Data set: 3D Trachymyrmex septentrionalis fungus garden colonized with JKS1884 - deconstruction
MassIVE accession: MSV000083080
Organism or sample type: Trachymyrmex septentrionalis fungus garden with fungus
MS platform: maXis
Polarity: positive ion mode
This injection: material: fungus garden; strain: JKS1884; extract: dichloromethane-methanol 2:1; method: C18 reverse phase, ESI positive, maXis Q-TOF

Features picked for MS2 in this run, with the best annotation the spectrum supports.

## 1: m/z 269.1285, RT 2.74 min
strong (>30%): 167.073 [C12H9N+•] 183.092 [C12H11N2+ (loss of C4H6O2)] 196.100 [C13H12N2+•] 210.091 [C14H12NO+ (loss of C2H5NO)] 223.123 [C15H15N2+ (loss of CH2O2)] 236.095 [C15H12N2O+•] 251.118 [C16H15N2O+ (loss of H2O)]
medium (5-30%): 130.065 [C9H8N+ (loss of C7H9NO2)] 170.082 181.089 182.097 [C13H12N+ (loss of C3H5NO2)] 192.083 193.080 194.097 [C14H12N+ (loss of C2H5NO2)] 195.094 197.099 207.093 208.101 [C14H12N2+•] 209.102 221.076 222.083 224.126 235.087 [C15H11N2O+ (loss of CH6O)] 237.098 238.086 [C15H12NO2+ (loss of CH5N)] 241.126 252.125 [C16H16N2O+•] 269.126 [precursor]
Likely formula C16H16N2O2 ([M+H]+, ion C16H17N2O2+). Estimated probability 0.97.
Possible structures for C16H16N2O2 [M+H]+ (probability): 29% Rugulovasine B, CNC1Cc2c[nH]c3cccc(c23)C12C=C(C)C(=O)O2; 8% CC1=CC2(O)c3cccc4[nH]cc(c34)CC2N(C)C1=O; 63% none of these

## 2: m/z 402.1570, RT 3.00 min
strong (>30%): 131.087 [C10H11+] 171.118 [C13H15+] 199.114 203.070 [C12H11O3+ (loss of C6H17NO4S)] 208.060 [C10H10NO4+ (loss of C8H18O3S)] 221.082 [C12H13O4+ (loss of C6H15NO3S)] 245.117 [C15H17O3+ (loss of C3H11NO4S)] 302.118 [C14H22O5S+•] 320.130 338.142 [C17H24NO4S+ (loss of CH2O2 + H2O)] 366.139 [C18H24NO5S+ (loss of 2 H2O)] 384.151
medium (5-30%): 145.101 [C11H13+] 159.082 [C11H11O+] 173.133 [C13H17+] 175.078 [C8H15O2S+] 189.129 200.122 201.127 [C14H17O+] 201.163 209.061 215.107 [C14H15O2+ (loss of C4H13NO5S)] 217.123 [C14H17O2+ (loss of C4H11NO5S)] 227.105 231.083 247.135 [C12H23O3S+ (loss of C6H5NO4)] 274.123 306.082
Likely formula C18H27NO7S ([M+H]+, ion C18H28NO7S+). Estimated probability 0.94.

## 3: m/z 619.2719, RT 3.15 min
strong (>30%): 321.130 [C15H22NaO6+]
medium (5-30%): 322.133 540.005
weak (<5%): 259.130 303.120 318.123 323.137 393.970 455.987 475.993 477.989 558.016
The ion is C30H44NaO12+. Estimated probability 0.91.
